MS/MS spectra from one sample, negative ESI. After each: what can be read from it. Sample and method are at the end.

spec = Spectrum(spectrum_id="F1", precursor=343.2497, precursor_charge="1-", peak_list=[(253.007, 3), (254.084, 8), (255.023, 6), (255.092, 55), (273.103, 18), (281.002, 5), (297.243, 13, "C18H33O3- (CH2O2 lost)"), (299.012, 4), (299.082, 12), (313.238, 3), (315.253, 100, "C18H35O4- (CO lost)"), (343.248, 10, "precursor")])
Call: Composition C19H35O5-; not identified further. RT = 611 s CE 35.

spec = Spectrum(spectrum_id="F2", precursor=315.2544, precursor_charge="1-", peak_list=[(54.041, 1), (55.980, 1), (91.021, 1), (127.112, 2, "C8H15O-"), (138.940, 1), (141.128, 4, "C9H17O-"), (143.107, 1, "C8H15O2-"), (152.174, 1), (159.972, 2), (161.969, 3), (171.102, 2, "C9H15O3-"), (171.138, 1), (193.884, 1), (269.002, 1), (269.211, 25, "C16H29O3- (C2H6O lost)"), (270.996, 6), (271.207, 4), (279.232, 2, "C18H31O2- (2 H2O lost)"), (281.801, 1), (297.242, 10, "C18H33O3- (H2O lost)"), (313.238, 5), (315.253, 100, "precursor")])
Call: Composition C18H35O4-; not identified further. May be an in-source fragment. RT = 616 s CE 35.

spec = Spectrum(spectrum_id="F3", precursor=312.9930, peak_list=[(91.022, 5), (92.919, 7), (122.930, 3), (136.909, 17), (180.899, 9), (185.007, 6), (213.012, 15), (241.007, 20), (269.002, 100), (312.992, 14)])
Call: Unknown. RT = 618 s CE 35.

spec = Spectrum(spectrum_id="F4", precursor=363.2161, precursor_charge="1-", peak_list=[(171.102, 10, "C9H15O3-"), (195.138, 11, "C12H19O2-"), (277.216, 25, "C18H29O2- (CH3NaO3 lost)"), (295.227, 100, "C18H31O3- (CHNaO2 lost)"), (317.209, 24, "C18H30NaO3- (CH2O2 lost)"), (363.214, 21, "precursor")])
Call: Composition C19H32NaO5-; not identified further. Likely class: Fatty Acyls. Another ion of the same compound would help confirm this. RT = 625 s CE 35.

spec = Spectrum(spectrum_id="F5", precursor=319.2283, precursor_charge="1-", peak_list=[(99.081, 6), (113.097, 25, "C7H13O-"), (121.102, 15, "C9H13-"), (139.112, 5, "C9H15O-"), (147.117, 4, "C11H15-"), (149.133, 5, "C11H17-"), (167.107, 4, "C10H15O2-"), (175.149, 51, "C13H19-"), (203.180, 17, "C15H23-"), (219.138, 59, "C14H19O2-"), (257.227, 75, "C19H29- (CH2O3 lost)"), (275.237, 7, "C19H31O- (CO2 lost)"), (301.216, 89, "C20H29O2- (H2O lost)"), (319.227, 100, "precursor")])
Call: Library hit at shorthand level: FA 20:4;O | C20H32O3 | [M-H]-. RT = 626 s CE 35.

spec = Spectrum(spectrum_id="F6", precursor=291.1613, precursor_charge="1-", peak_list=[(56.003, 3), (79.957, 9), (80.965, 4), (121.029, 48, "C7H5O2-"), (134.037, 32, "C8H6O2-•"), (135.045, 6, "C8H7O2-"), (139.112, 31, "C9H15O-"), (141.128, 100, "C9H17O-"), (143.144, 3), (147.008, 14), (148.812, 5), (217.159, 4), (219.174, 10, "C15H23O- (C2O3 lost)"), (247.169, 21, "C16H23O2- (CO2 lost)"), (263.164, 6, "C16H23O3- (CO lost)"), (291.160, 77, "precursor")])
Call: Composition C17H23O4-; not identified further. Likely class: Benzene and substituted derivatives. RT = 628 s CE 35.

spec = Spectrum(spectrum_id="F7", precursor=271.2283, precursor_charge="1-", peak_list=[(53.969, 1), (99.081, 1, "C6H11O-"), (100.933, 1), (113.097, 1, "C7H13O-"), (116.928, 1), (127.112, 1, "C8H15O-"), (141.128, 1, "C9H17O-"), (155.144, 1, "C10H19O-"), (225.222, 4, "C15H29O- (CH2O2 lost)"), (253.217, 1, "C16H29O2- (H2O lost)"), (269.212, 1), (271.227, 100, "precursor")])
Call: Composition C16H31O3-; not identified further. Likely class: Fatty Acyls. RT = 628 s CE 35.

spec = Spectrum(spectrum_id="F8", precursor=276.1609, precursor_charge="1-", peak_list=[(79.957, 1), (165.996, 1), (181.020, 6), (196.043, 8), (204.151, 1), (205.123, 1, "C13H17O2- (C3H5NO lost)"), (205.159, 1), (220.146, 2, "C14H20O2-•"), (228.151, 1), (229.159, 2), (230.154, 1, "C15H20NO- (CH2O2 lost)"), (231.138, 2, "C15H19O2- (CH3NO lost)"), (233.154, 16, "C15H21O2- (HNCO lost)"), (246.162, 2), (261.136, 1), (276.160, 100, "precursor")])
Call: Composition C16H22NO3-; not identified further. Likely class: Benzene and substituted derivatives. RT = 629 s CE 35.

spec = Spectrum(spectrum_id="F9", precursor=371.2445, precursor_charge="1-", peak_list=[(297.243, 24, "C18H33O3- (C2H2O3 lost)"), (303.232, 6), (315.253, 100, "C18H35O4- (C2O2 lost)"), (343.248, 7, "C19H35O5- (CO lost)")])
Call: C20H35O6-; most likely C20H36O6 as [M-H]-. No structure assigned. RT = 629 s CE 35.

spec = Spectrum(spectrum_id="F10", precursor=498.2637, precursor_charge="1-", peak_list=[(78.959, 3), (140.011, 4), (203.180, 4, "C15H23-"), (214.048, 8, "C5H13NO6P-"), (257.227, 21, "C19H29-"), (301.216, 100, "C20H29O2-"), (498.261, 31, "precursor")])
Call: lysophosphatidylethanolamine; LPE 20:5; C25H42NO7P; [M-H]-. The chain is known only by its carbons and double bonds. RT = 630 s CE 35.

spec = Spectrum(spectrum_id="F11", precursor=512.3004, precursor_charge="1-", peak_list=[(224.069, 7, "C7H15NO5P-"), (227.201, 100, "C14H27O2-"), (452.277, 71, "C21H43NO7P- (C2H4O2 lost)")])
Call: LPC 14:0, C22H46NO7P, [M+HCOO]-; lysophosphatidylcholine by its class-specific fragments. RT = 631 s CE 35.

spec = Spectrum(spectrum_id="F12", precursor=655.3615, precursor_charge="1-", peak_list=[(165.092, 5, "C10H13O2-"), (175.112, 5, "C12H15O-"), (177.091, 11, "C11H13O2-"), (193.123, 18, "C12H17O2-"), (205.159, 4, "C14H21O-"), (233.190, 3), (237.112, 91, "C13H17O4-"), (277.180, 34, "C17H25O3-"), (306.134, 17, "C16H20NO5-"), (308.149, 3), (352.139, 3), (377.171, 41, "C19H25N2O6-"), (395.181, 48, "C19H27N2O7-"), (655.358, 100, "precursor")])
Call: Composition C36H51N2O9-; not identified further. Likely class: Carboxylic acids and derivatives. RT = 631 s CE 35.

spec = Spectrum(spectrum_id="F13", precursor=297.1534, precursor_charge="1-", peak_list=[(169.123, 1), (183.011, 37, "C8H7O3S-"), (183.138, 10, "C11H19O2-"), (184.019, 6, "C8H8O3S-•"), (185.118, 3, "C10H17O3-"), (197.027, 2, "C9H9O3S-"), (197.154, 3, "C12H21O2- (C4H4OS lost)"), (279.232, 6), (295.227, 2), (297.152, 100, "precursor")])
Call: C16H25O3S-; most likely C16H26O3S as [M-H]-. No structure assigned. Likely class: Benzene and substituted derivatives. RT = 634 s CE 35.
Structure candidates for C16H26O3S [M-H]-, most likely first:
  4-decan-3-ylbenzenesulfonic acid, CCCCCCCC(CC)c1ccc(S(=O)(=O)O)cc1, p=0.19
  4-decan-2-ylbenzenesulfonic acid, CCCCCCCCC(C)c1ccc(S(=O)(=O)O)cc1, p=0.08
  C10-LAS, CCCCCCC(CCC)c1ccc(S(=O)(=O)O)cc1, p=0.07
  4-decylbenzenesulfonic acid, CCCCCCCCCCc1ccc(S(=O)(=O)O)cc1, p=0.03
  something else, p=0.63

spec = Spectrum(spectrum_id="F14", precursor=562.3162, precursor_charge="1-", peak_list=[(78.959, 4), (224.069, 10, "C7H15NO5P-"), (277.217, 100, "C18H29O2-"), (502.293, 84, "C25H45NO7P- (C2H4O2 lost)")])
Call: [M+HCOO]- of LPC 18:3, C26H48NO7P (rule-based lipid annotation). RT = 635 s CE 35.

spec = Spectrum(spectrum_id="F15", precursor=474.2635, precursor_charge="1-", peak_list=[(78.959, 5, "O3P-"), (140.011, 4), (196.037, 11, "C5H11NO5P-"), (277.216, 100, "C18H29O2-"), (474.261, 38, "precursor")])
Call: Level 3: LPE 18:3 | C23H42NO7P | [M-H]-. RT = 637 s CE 35.

spec = Spectrum(spectrum_id="F16", precursor=345.2441, precursor_charge="1-", peak_list=[(121.065, 9, "C8H9O-"), (121.102, 10, "C9H13-"), (149.133, 5, "C11H17-"), (164.004, 4), (193.123, 4, "C12H17O2-"), (195.138, 24, "C12H19O2-"), (203.180, 7, "C15H23-"), (207.138, 30, "C13H19O2-"), (223.133, 21, "C13H19O3-"), (229.195, 9, "C17H25-"), (247.133, 7, "C15H19O3- (C7H14 lost)"), (247.170, 43, "C16H23O2- (C6H10O lost)"), (249.185, 9, "C16H25O2- (C6H8O lost)"), (255.022, 6), (265.144, 11), (269.002, 4), (275.165, 4, "C17H23O3- (C5H10 lost)"), (280.982, 6), (283.242, 40, "C21H31- (CH2O3 lost)"), (327.008, 5), (327.232, 87, "C22H31O2- (H2O lost)"), (345.242, 100, "precursor")])
Call: [M-H]- of FA 22:5;O, C22H34O3. RT = 638 s CE 35.

spec = Spectrum(spectrum_id="F17", precursor=450.2636, precursor_charge="1-", peak_list=[(78.959, 4), (196.037, 7, "C5H11NO5P-"), (253.217, 100, "C16H29O2-"), (450.262, 27, "precursor")])
Call: Fragments are those of a lysophosphatidylethanolamine. Mass fits LPE 16:1, C21H42NO7P, as [M-H]-. The chain is known only by its carbons and double bonds. RT = 639 s CE 35.

spec = Spectrum(spectrum_id="F18", precursor=391.2866, precursor_charge="1-", peak_list=[(255.232, 2), (327.268, 2, "C23H35O- (CH2O2 + H2O lost)"), (329.284, 1, "C23H37O- (CH2O3 lost)"), (343.263, 2, "C23H35O2- (CH4O2 lost)"), (345.279, 6, "C23H37O2- (CH2O2 lost)"), (347.294, 2, "C23H39O2- (CO2 lost)"), (355.263, 1, "C24H35O2- (2 H2O lost)"), (365.305, 1), (391.284, 100, "precursor")])
Call: Deoxycholic acid, C24H40O4, [M-H]-, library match (level 2). SMILES CC(CCC(=O)O)C1CCC2C3CCC4CC(O)CCC4(C)C3CC(O)C12C. Class: Lipids and lipid-like molecules / Steroids and steroid derivatives. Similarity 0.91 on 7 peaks. RT = 639 s CE 35.

spec = Spectrum(spectrum_id="F19", precursor=437.2918, precursor_charge="1-", peak_list=[(391.284, 100, "C24H39O4- (CH2O2 lost)")])
Call: Composition C25H41O6-; not identified further. RT = 639 s CE 35.

spec = Spectrum(spectrum_id="F20", precursor=492.3470, precursor_charge="1-", peak_list=[(78.959, 27, "O3P-"), (122.001, 2, "C2H5NO3P-"), (140.011, 18, "C2H7NO4P-"), (152.995, 3, "C3H6O5P-"), (196.037, 28, "C5H11NO5P-"), (293.284, 1, "C20H37O-"), (295.300, 22, "C20H39O-"), (431.292, 3, "C23H44O5P- (C2H7NO lost)"), (492.345, 100, "precursor")])
Call: Composition C25H51NO6P-; not identified further. Likely class: Glycerophospholipids. RT = 639 s CE 35.

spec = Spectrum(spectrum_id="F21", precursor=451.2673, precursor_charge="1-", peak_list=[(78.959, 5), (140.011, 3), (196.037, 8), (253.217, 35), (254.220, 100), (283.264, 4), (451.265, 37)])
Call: Unknown. RT = 641 s CE 35.

spec = Spectrum(spectrum_id="F22", precursor=588.3320, precursor_charge="1-", peak_list=[(242.079, 5, "C7H17NO6P-"), (259.242, 9, "C19H31-"), (303.232, 100, "C20H31O2-"), (528.308, 78, "C27H47NO7P- (C2H4O2 lost)")])
Call: lysophosphatidylcholine; LPC 20:4; C28H50NO7P; [M+HCOO]-. RT = 643 s CE 35.

spec = Spectrum(spectrum_id="F23", precursor=524.2795, precursor_charge="1-", peak_list=[(78.959, 5, "O3P-"), (140.011, 5, "C2H7NO4P-"), (196.037, 4, "C5H11NO5P-"), (214.048, 13, "C5H13NO6P-"), (229.195, 6, "C17H25-"), (283.242, 45, "C21H31-"), (327.232, 100, "C22H31O2-"), (524.277, 51, "precursor")])
Call: lysophosphatidylethanolamine; LPE 22:6; C27H44NO7P; [M-H]-. RT = 644 s CE 35.

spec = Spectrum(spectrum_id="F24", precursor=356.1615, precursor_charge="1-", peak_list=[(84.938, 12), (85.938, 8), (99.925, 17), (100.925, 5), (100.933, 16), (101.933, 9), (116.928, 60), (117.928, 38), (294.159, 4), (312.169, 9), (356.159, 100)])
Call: Unknown. RT = 647 s CE 35.

spec = Spectrum(spectrum_id="F25", precursor=564.3318, precursor_charge="1-", peak_list=[(78.959, 3), (224.069, 8, "C7H15NO5P-"), (279.233, 100, "C18H31O2-"), (504.310, 62, "C25H47NO7P- (C2H4O2 lost)")])
Call: [M+HCOO]- of LPC 18:2, C26H50NO7P (rule-based lipid annotation). RT = 649 s CE 35.

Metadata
Species: Homo sapiens
Mass spectrometer: Thermo Fusion Tribrid Orbitrap
Preparation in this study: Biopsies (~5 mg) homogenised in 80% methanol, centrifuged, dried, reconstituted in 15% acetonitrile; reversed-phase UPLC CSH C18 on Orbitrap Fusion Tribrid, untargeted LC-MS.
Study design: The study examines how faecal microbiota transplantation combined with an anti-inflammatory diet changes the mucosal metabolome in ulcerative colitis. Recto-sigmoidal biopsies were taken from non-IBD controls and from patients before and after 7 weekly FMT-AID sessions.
Treatment: none (non-IBD control)
Material: colon biopsy
Clinical group: non-IBD control
Sample metadata: chromatography: Reversed phase; ACQUITY UPLC CSH C18 (100 x 1 mm, 1.7 um)
Project: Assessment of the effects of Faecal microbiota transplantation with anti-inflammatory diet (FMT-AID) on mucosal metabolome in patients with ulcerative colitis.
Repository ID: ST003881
